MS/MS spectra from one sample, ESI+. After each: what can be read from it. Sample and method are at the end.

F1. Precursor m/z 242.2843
242.2845, 999 <C16H36N+ precursor> | 148.0139, 24 | 140.1084, 24 | 130.1593, 67 <C8H20N+> | 71.0859, 211 <C5H11+> | 57.0704, 171 <C4H9+>
Assignment: The ion is C16H36N+. Class: Organonitrogen compounds. Confidence 1.00. Retention time: 324 s.

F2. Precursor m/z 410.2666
410.2665, 212 <C19H41NO6P+ precursor> | 392.2564, 183 <C19H39NO5P+> | 336.2330, 57 | 257.2667, 36 | 256.2637, 420 <C16H34NO+> | 239.2564, 70 | 238.2531, 999 <C16H32N+> | 155.0105, 50 <C3H8O5P+> | 84.0809, 116 <C5H10N+> | 83.0858, 49 <C6H11+> | 81.0702, 40 | 69.0702, 33 | 56.0499, 31
Assignment: [M+H]+ of LPE O-14:1, C19H40NO6P. Confidence 0.94. Retention time: 342 s.

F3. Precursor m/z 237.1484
237.1479, 999 <C14H21O3+ precursor> | 219.1380, 560 <C14H19O2+> | 201.1274, 304 <C14H17O+> | 191.1433, 296 <C13H19O+> | 183.1171, 121 <C14H15+> | 177.1266, 132 <C12H17O+> | 173.1325, 208 <C13H17+> | 159.1163, 333 <C12H15+> | 139.0758, 168 <C8H11O2+> | 135.0804, 122 <C9H11O+> | 127.0756, 294 <C7H11O2+> | 109.1018, 136 <C8H13+> | 109.0651, 175 <C7H9O+> | 105.0697, 153 <C8H9+> | 95.0856, 211 <C7H11+> | 93.0700, 269 <C7H9+> | 81.0702, 416 <C6H9+> | 67.0546, 114 <C5H7+>
Assignment: The ion is C14H21O3+. Confidence 0.99. Retention time: 279 s.

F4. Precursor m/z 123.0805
123.0805, 999 <C8H11O+ precursor> | 118.0348, 43 | 100.0243, 102 | 95.0857, 82 <C7H11+> | 95.0493, 36 <C6H7O+> | 90.9477, 70 | 88.0232, 519 | 81.0701, 279 <C6H9+> | 79.0544, 41 <C6H7+> | 79.0181, 855 <C5H3O+> | 72.9375, 123 | 70.0129, 122 | 67.0546, 72 <C5H7+> | 56.9653, 256
Assignment: Ion C8H11O+, likely [M+H]+ of C8H10O; structure open. Class: Benzene and substituted derivatives. Confidence 0.98. Retention time: 282 s.
Chance of each structure for C8H10O [M+H]+: 4-Methylbenzyl alcohol, Cc1ccc(CO)cc1: 0.09; Benzyl methyl ether, COCc1ccccc1: 0.06; 1-Phenylethanol, CC(O)c1ccccc1: 0.05; 2-Methylbenzyl alcohol, Cc1ccccc1CO: 0.05; 2-Phenylethanol, OCCc1ccccc1: 0.04; not listed: 0.71

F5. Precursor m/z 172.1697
172.1698, 678 <C10H22NO+ precursor> | 150.0145, 45 | 148.9771, 35 | 71.0859, 292 <C5H11+> | 60.0449, 999 <C2H6NO+> | 57.0704, 291 <C4H9+>
Assignment: Ion C10H22NO+, likely [M+H]+ of C10H21NO; structure open. Confidence 0.99. Retention time: 278 s.
Chance of each structure for C10H21NO [M+H]+: N-octan-3-ylacetamide, CCCCCC(CC)NC(C)=O: 0.10; not listed: 0.90

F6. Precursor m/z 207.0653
207.0654, 999 <C11H11O4+ precursor> | 192.0419, 163 <C10H8O4+•> | 179.0705, 340 <C10H11O3+> | 174.0313, 50 <C10H6O3+•> | 164.0471, 340 <C9H8O3+•> | 151.0758, 156 <C9H11O2+> | 149.0596, 57 <C9H9O2+> | 149.0237, 59 <C8H5O3+> | 147.0443, 320 <C9H7O2+> | 136.0520, 70 <C8H8O2+•> | 123.0803, 46 <C8H11O+> | 121.1011, 39 | 119.0853, 38 <C9H11+> | 119.0494, 230 <C8H7O+> | 93.0701, 51 <C7H9+> | 91.0544, 92 <C7H7+> | 84.9598, 63 | 79.0546, 48 <C6H7+>
Assignment: Ion C11H11O4+, likely [M+H]+ of C11H10O4; structure open. Confidence 0.93. Retention time: 296 s.

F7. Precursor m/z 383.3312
383.3315, 999 <C27H43O+ precursor> | 241.1957, 128 <C18H25+> | 215.1805, 114 <C16H23+> | 213.1637, 179 <C16H21+> | 161.1326, 142 <C12H17+> | 159.1169, 168 <C12H15+> | 149.1324, 125 <C11H17+> | 147.1169, 111 <C11H15+> | 145.1014, 166 <C11H13+> | 135.1169, 108 <C10H15+> | 133.1014, 98 <C10H13+> | 109.1012, 230 <C8H13+> | 107.0859, 136 <C8H11+> | 95.0855, 221 <C7H11+> | 93.0700, 99 <C7H9+> | 81.0703, 226 <C6H9+> | 69.0703, 124 <C5H9+> | 67.0547, 99 <C5H7+>
Assignment: The ion is C27H43O+. Class: Steroids and steroid derivatives. Confidence 1.00. Retention time: 312 s.

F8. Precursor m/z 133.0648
133.0649, 999 <C9H9O+ precursor> | 123.0805, 236 | 106.0733, 27 | 105.0700, 598 <C8H9+> | 103.0543, 65 <C8H7+> | 95.0493, 22 | 91.0545, 38 <C7H7+> | 79.0545, 125 <C6H7+>
Assignment: The ion is C9H9O+. Class: Benzene and substituted derivatives. Confidence 1.00. Retention time: 314 s.

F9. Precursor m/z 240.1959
240.1961, 999 <C14H26NO2+ precursor> | 195.1747, 108 <C13H23O+> | 194.1905, 615 <C13H24N+> | 177.1639, 215 <C13H21+> | 138.1280, 151 <C9H16N+> | 135.1169, 134 <C10H15+> | 124.1124, 114 <C8H14N+> | 121.1012, 225 <C9H13+> | 109.1011, 118 <C8H13+> | 107.0854, 154 <C8H11+> | 97.1013, 174 <C7H13+> | 95.0856, 394 <C7H11+> | 93.0701, 126 <C7H9+> | 83.0858, 176 <C6H11+> | 81.0701, 268 <C6H9+> | 71.0859, 116 <C5H11+> | 69.0703, 172 <C5H9+> | 67.0547, 117 <C5H7+>
Assignment: The ion is C14H26NO2+. Confidence 1.00. Retention time: 280 s.
Chance of each structure: 14-amino-14-oxotetradecanoic acid, NC(=O)CCCCCCCCCCCCC(=O)O as [M+H-H2O]+ (in silico): 0.11; azacyclopentadecane-2,15-dione, O=C1CCCCCCCCCCCCC(=O)N1 as [M+H]+: 0.09; 13-cyanotridecanoic acid, N#CCCCCCCCCCCCCC(=O)O as [M+H]+: 0.05; not listed: 0.75

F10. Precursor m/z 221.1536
221.1537, 999 <C14H21O2+ precursor> | 185.1333, 62 <C14H17+> | 179.1432, 93 <C12H19O+> | 175.0284, 92 | 163.1121, 54 <C11H15O+> | 161.1326, 412 <C12H17+> | 161.0597, 248 | 151.0757, 103 <C9H11O2+> | 147.0799, 60 <C10H11O+> | 137.0961, 70 <C9H13O+> | 133.1011, 111 <C10H13+> | 119.0857, 110 <C9H11+> | 105.0698, 61 <C8H9+> | 95.0857, 82 <C7H11+> | 93.0702, 79 <C7H9+> | 90.9768, 185 | 56.9654, 55 | 55.0017, 56
Assignment: The ion is C14H21O2+. Confidence 0.99. Retention time: 322 s.

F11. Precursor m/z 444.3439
444.3441, 233 <C23H46N3O5+ precursor> | 426.3313, 79 | 354.7156, 52 | 217.0249, 64 | 190.1200, 59 | 175.1122, 66 <C12H15O+> | 172.1078, 101 <C7H14N3O2+> | 149.0970, 55 <C10H13O+> | 133.0971, 247 <C5H13N2O2+> | 123.0427, 60 | 121.1021, 69 <C9H13+> | 116.0709, 390 <C5H10NO2+> | 115.0867, 999 <C5H11N2O+> | 113.9269, 55 | 107.0857, 61 <C8H11+> | 90.0553, 68 <C3H8NO2+> | 78.9869, 58 | 70.0655, 358 <C4H8N+>
Assignment: Ion C23H46N3O5+, likely [M+H]+ of C23H45N3O5; structure open. Class: Carboxylic acids and derivatives. Confidence 0.94. Retention time: 325 s.
Chance of each structure for C23H45N3O5 [M+H]+: CCCCCCCCCCCCCC(O)CC(=O)NCC(=O)NC(CCCN)C(=O)O (in silico): 0.21; not listed: 0.79

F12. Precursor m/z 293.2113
293.2114, 999 <C18H29O3+ precursor> | 275.2010, 435 <C18H27O2+> | 167.1072, 147 <C10H15O2+> | 153.0910, 175 <C9H13O2+> | 151.1122, 186 <C10H15O+> | 147.1164, 165 <C11H15+> | 135.1166, 193 <C10H15+> | 133.1014, 189 <C10H13+> | 121.1011, 274 <C9H13+> | 109.1014, 233 <C8H13+> | 107.0858, 310 <C8H11+> | 105.0701, 152 <C8H9+> | 95.0857, 427 <C7H11+> | 93.0699, 305 <C7H9+> | 81.0701, 555 <C6H9+> | 79.0544, 265 <C6H7+> | 69.0703, 243 <C5H9+> | 67.0546, 385 <C5H7+>
Assignment: The ion is C18H29O3+. Class: Fatty Acyls. Confidence 1.00. Retention time: 312 s.

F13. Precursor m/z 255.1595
255.1571, 71 <C14H23O4+ precursor> | 196.1411, 55 | 195.1380, 999 <C12H19O2+> | 193.1596, 44 <C13H21O+> | 191.1422, 44 | 167.1434, 77 <C11H19O+> | 151.1483, 112 <C11H19+> | 149.1326, 108 <C11H17+> | 139.0754, 119 <C8H11O2+> | 137.0961, 68 <C9H13O+> | 135.0806, 38 | 125.0962, 36 | 109.1013, 169 <C8H13+> | 95.0855, 60 <C7H11+> | 81.0701, 31 | 57.0704, 100 <C4H9+>
Assignment: The ion is C14H23O4+. Confidence 0.99. Retention time: 282 s.

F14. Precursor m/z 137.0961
137.0964, 999 <C9H13O+ precursor> | 132.9597, 53 | 128.9509, 437 | 122.0728, 82 <C8H10O+•> | 119.0853, 61 <C9H11+> | 109.1013, 143 <C8H13+> | 109.0649, 112 <C7H9O+> | 95.0857, 485 <C7H11+> | 91.0542, 71 <C7H7+> | 90.9481, 49 | 88.9687, 60 | 81.0701, 271 <C6H9+> | 72.9374, 61 | 67.0546, 238 <C5H7+> | 58.9024, 44 | 55.9349, 255
Assignment: The ion is C9H13O+. Confidence 1.00. Retention time: 363 s.

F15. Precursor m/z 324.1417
324.1425, 274 <C14H23NNaO6+ precursor> | 279.1200, 59 <C13H20NaO5+> | 278.1457, 39 | 277.1410, 634 | 156.0344, 35 | 155.0316, 999 <C5H8NaO4+> | 123.1169, 650 <C9H15+> | 115.0390, 147 <C5H7O3+> | 95.0857, 58 <C7H11+> | 81.0701, 203 <C6H9+> | 67.0547, 36
Assignment: Ion C14H23NNaO6+, likely [M+Na]+ of C14H23NO6; structure open. Class: Fatty Acyls. Confidence 0.97. Retention time: 332 s.

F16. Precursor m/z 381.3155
381.3156, 999 <C27H41O+ precursor> | 251.1814, 162 | 225.1641, 104 <C17H21+> | 211.1482, 126 <C16H19+> | 199.1482, 96 <C15H19+> | 197.1331, 128 <C15H17+> | 171.1170, 104 <C13H15+> | 159.1172, 138 <C12H15+> | 157.1013, 255 <C12H13+> | 145.1011, 185 <C11H13+> | 131.0854, 104 <C10H11+> | 119.0854, 87 <C9H11+> | 109.1014, 84 <C8H13+> | 105.0700, 128 <C8H9+> | 95.0856, 140 <C7H11+> | 93.0702, 103 <C7H9+> | 81.0701, 247 <C6H9+> | 69.0703, 111 <C5H9+>
Assignment: The ion is C27H41O+. Class: Steroids and steroid derivatives. Confidence 1.00. Retention time: 294 s.
Chance of each structure: Calcitriol, C=C1C(=CC=C2CCCC3(C)C2CCC3C(C)CCCC(C)(C)O)CC(O)CC1O as [M+H-2H2O]+: 0.09; CC(CCC(O)C(C)(C)O)C1CCC2C3=CC=C4CC(O)CCC4(C)C3CCC21C as [M+H-2H2O]+: 0.07; C=C(C)CC=CC(C)C1CCC2C3=CC=C4CC(O)CCC4(C)C3CCC21C as [M+H]+: 0.07; not listed: 0.77

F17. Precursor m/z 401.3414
401.3422, 246 <C27H45O2+ precursor> | 384.3351, 149 | 383.3311, 999 <C27H43O+> | 255.2100, 119 <C19H27+> | 227.1792, 91 <C17H23+> | 213.1641, 112 <C16H21+> | 199.1478, 85 <C15H19+> | 161.1325, 90 <C12H17+> | 159.1169, 158 <C12H15+> | 147.1171, 95 <C11H15+> | 145.1012, 177 <C11H13+> | 133.1013, 92 <C10H13+> | 119.0855, 110 <C9H11+> | 109.1012, 110 <C8H13+> | 107.0858, 120 <C8H11+> | 95.0857, 160 <C7H11+> | 81.0700, 135 <C6H9+> | 69.0702, 102 <C5H9+>
Assignment: The ion is C27H45O2+. Class: Steroids and steroid derivatives. Confidence 1.00. Retention time: 357 s.

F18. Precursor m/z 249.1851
249.1852, 220 <C16H25O2+ precursor> | 231.1743, 243 <C16H23O+> | 221.1897, 86 <C15H25O+> | 203.1795, 212 <C15H23+> | 175.1117, 139 <C12H15O+> | 161.1327, 89 <C12H17+> | 161.0962, 204 <C11H13O+> | 147.1164, 103 <C11H15+> | 137.0598, 999 <C8H9O2+> | 133.1014, 77 <C10H13+> | 121.1011, 103 <C9H13+> | 119.0855, 77 <C9H11+> | 111.0441, 189 <C6H7O2+> | 107.0858, 83 <C8H11+> | 95.0855, 110 <C7H11+> | 93.0700, 85 <C7H9+> | 81.0702, 259 <C6H9+> | 69.0703, 91 <C5H9+>
Assignment: The ion is C16H25O2+. Confidence 0.99. Retention time: 300 s.

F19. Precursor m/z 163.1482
163.1484, 999 <C12H19+ precursor> | 145.1012, 57 | 139.9827, 79 | 135.1171, 131 <C10H15+> | 131.9745, 170 | 131.0493, 468 | 121.1013, 350 <C9H13+> | 113.9639, 332 | 107.0856, 736 <C8H11+> | 103.0543, 109 | 100.0246, 86 | 95.0856, 261 <C7H11+> | 93.0700, 317 <C7H9+> | 83.0858, 80 <C6H11+> | 81.0701, 397 <C6H9+> | 79.0547, 118 <C6H7+> | 72.9375, 104 | 69.0702, 122 <C5H9+>
Assignment: The ion is C12H19+. Confidence 0.99. Retention time: 305 s.

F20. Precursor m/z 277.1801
277.1802, 76 <C17H25O3+ precursor> | 231.1746, 63 <C16H23O+> | 203.1797, 47 <C15H23+> | 175.1121, 43 <C12H15O+> | 161.0961, 46 <C11H13O+> | 147.1170, 56 <C11H15+> | 138.0631, 41 | 137.0598, 999 <C8H9O2+> | 135.1169, 90 <C10H15+> | 133.1011, 44 <C10H13+> | 121.1012, 101 <C9H13+> | 111.0441, 117 <C6H7O2+> | 109.0648, 63 <C7H9O+> | 107.0856, 62 <C8H11+> | 95.0856, 61 <C7H11+> | 93.0700, 67 <C7H9+> | 81.0701, 145 <C6H9+> | 67.0546, 44 <C5H7+>
Assignment: The ion is C17H25O3+. Confidence 1.00. Retention time: 299 s.

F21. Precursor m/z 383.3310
383.3310, 999 <C27H43O+ precursor> | 255.2109, 150 <C19H27+> | 253.1960, 73 <C19H25+> | 241.1950, 80 <C18H25+> | 227.1801, 88 <C17H23+> | 213.1642, 106 <C16H21+> | 173.1324, 64 <C13H17+> | 159.1168, 131 <C12H15+> | 145.1012, 128 <C11H13+> | 135.1167, 62 <C10H15+> | 133.1010, 91 <C10H13+> | 119.0861, 79 <C9H11+> | 109.1014, 95 <C8H13+> | 107.0857, 88 <C8H11+> | 105.0700, 60 <C8H9+> | 95.0856, 138 <C7H11+> | 81.0701, 132 <C6H9+> | 69.0702, 76 <C5H9+>
Assignment: The ion is C27H43O+. Class: Steroids and steroid derivatives. Confidence 1.00. Retention time: 361 s.

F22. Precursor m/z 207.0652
207.0651, 999 <C11H11O4+ precursor> | 192.0414, 114 <C10H8O4+•> | 179.0702, 316 <C10H11O3+> | 164.0468, 334 <C9H8O3+•> | 151.0755, 146 <C9H11O2+> | 149.0599, 82 <C9H9O2+> | 149.0238, 57 <C8H5O3+> | 147.0440, 269 <C9H7O2+> | 136.0520, 102 <C8H8O2+•> | 133.9757, 41 | 123.0801, 53 <C8H11O+> | 121.0646, 73 <C8H9O+> | 119.0854, 45 <C9H11+> | 119.0491, 237 <C8H7O+> | 115.9642, 56 | 107.0855, 41 <C8H11+> | 91.0545, 103 <C7H7+> | 84.9598, 156
Assignment: The ion is C11H11O4+. Confidence 1.00. Retention time: 327 s.

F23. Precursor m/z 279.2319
279.2320, 799 <C18H31O2+ precursor> | 261.2212, 147 <C18H29O+> | 243.2110, 155 <C18H27+> | 137.1326, 157 <C10H17+> | 129.0544, 210 | 123.1171, 223 <C9H15+> | 121.1013, 259 <C9H13+> | 109.1012, 631 <C8H13+> | 107.0857, 188 <C8H11+> | 99.0805, 191 <C6H11O+> | 95.0856, 999 <C7H11+> | 93.0699, 185 <C7H9+> | 83.0494, 156 <C5H7O+> | 81.0701, 898 <C6H9+> | 71.0858, 166 <C5H11+> | 69.0702, 229 <C5H9+> | 69.0339, 189 <C4H5O+> | 67.0546, 570 <C5H7+>
Assignment: The ion is C18H31O2+. Class: Fatty Acyls. Confidence 1.00. Retention time: 330 s.

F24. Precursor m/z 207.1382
207.1381, 969 <C13H19O2+ precursor> | 189.1275, 999 <C13H17O+> | 179.0706, 290 | 171.1170, 435 <C13H15+> | 164.0471, 286 | 161.1327, 609 <C12H17+> | 151.0757, 168 <C9H11O2+> | 147.1167, 340 <C11H15+> | 147.0441, 234 | 133.1017, 188 <C10H13+> | 123.0806, 185 <C8H11O+> | 119.0489, 222 <C8H7O+> | 99.0806, 162 <C6H11O+> | 95.0857, 182 <C7H11+> | 93.0700, 280 <C7H9+> | 91.0543, 247 <C7H7+> | 84.9599, 213 | 81.0703, 245 <C6H9+>
Assignment: The ion is C13H19O2+. Confidence 1.00. Retention time: 278 s.

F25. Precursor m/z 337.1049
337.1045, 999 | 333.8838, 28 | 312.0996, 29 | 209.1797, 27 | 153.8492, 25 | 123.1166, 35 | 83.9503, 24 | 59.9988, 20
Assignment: Unassigned. Retention time: 345 s.

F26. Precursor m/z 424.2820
424.2843, 187 <C20H43NO6P+ precursor> | 406.2725, 182 <C20H41NO5P+> | 350.2466, 50 <C17H37NO4P+> | 271.2827, 42 | 270.2796, 461 <C17H36NO+> | 253.2719, 76 | 252.2687, 999 <C17H34N+> | 228.9906, 52 | 227.9975, 48 | 226.9943, 78 | 155.0105, 67 <C3H8O5P+> | 123.0418, 30 | 95.0856, 42 <C7H11+> | 84.0810, 122 <C5H10N+> | 83.0855, 34 <C6H11+> | 81.0701, 48 <C6H9+> | 69.0703, 42 <C5H9+>
Assignment: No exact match. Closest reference: LPE O-16:1 ([M+H]+ 438.2979), shifted by -14.0157 (-CH2). Ion C20H43NO6P+, neutral C20H42NO6P. Reads as one CH2 fewer (demethylated form or lower homolog). Treat the relationship as a lead only. Retention time: 359 s.

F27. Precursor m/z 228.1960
228.1970, 89 <C13H26NO2+ precursor> | 210.1866, 119 | 193.1590, 197 <C13H21O+> | 182.0958, 133 | 175.1485, 560 <C13H19+> | 147.1173, 157 <C11H15+> | 135.1171, 91 <C10H15+> | 133.1014, 178 <C10H13+> | 119.0858, 138 <C9H11+> | 109.1014, 568 <C8H13+> | 97.1012, 169 <C7H13+> | 97.0650, 100 <C6H9O+> | 95.0856, 999 <C7H11+> | 83.0858, 395 <C6H11+> | 81.0701, 308 <C6H9+> | 69.0703, 148 <C5H9+> | 67.0547, 298 <C5H7+> | 55.0548, 195 <C4H7+>
Assignment: The ion is C13H26NO2+. Confidence 1.00. Retention time: 282 s.

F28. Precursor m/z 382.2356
382.2322, 246 <C17H37NO6P+ precursor> | 364.2232, 214 | 308.1991, 71 <C14H31NO4P+> | 228.2330, 422 <C14H30NO+> | 213.1645, 56 | 211.2244, 61 | 210.2217, 999 <C14H28N+> | 161.1326, 49 | 159.1168, 48 | 155.0110, 91 <C3H8O5P+> | 145.1011, 71 | 135.1171, 47 | 133.1014, 53 | 109.1012, 65 | 95.0856, 98 <C7H11+> | 84.0808, 105 <C5H10N+> | 83.0857, 43 <C6H11+> | 81.0701, 97 <C6H9+>
Assignment: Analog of LPE O-16:1; mass difference -56.0626, -C4H8. Ion C17H37NO6P+, neutral C17H36NO6P. Most simply C4H8 fewer (shorter chain), position undetermined. The link is tentative. Retention time: 311 s.

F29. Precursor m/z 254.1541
254.1542, 234 <C17H20NO+ precursor> | 122.0965, 605 <C8H12N+> | 106.0733, 35 | 105.0700, 999 <C8H9+>
Assignment: Ion C17H20NO+, likely [M+H]+ of C17H19NO; structure open. Class: Fatty Acyls. Confidence 1.00. Retention time: 302 s.

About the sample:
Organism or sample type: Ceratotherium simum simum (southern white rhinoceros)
Mass spectrometer: Q Exactive
Study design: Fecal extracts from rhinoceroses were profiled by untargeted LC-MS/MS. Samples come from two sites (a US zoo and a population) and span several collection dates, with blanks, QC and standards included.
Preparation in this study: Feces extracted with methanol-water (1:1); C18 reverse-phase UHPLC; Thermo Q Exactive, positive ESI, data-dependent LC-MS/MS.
Material: feces
Setting: zoo
Sex: female
Extract: methanol-water (1:1)
Health: healthy
Latitude and longitude as deposited: 32.88 N, 117.23 W
Method: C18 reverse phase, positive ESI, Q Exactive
Project: SD Zoo - Rhino fecal samples 2019
Keywords: Rhino, fecal
Repository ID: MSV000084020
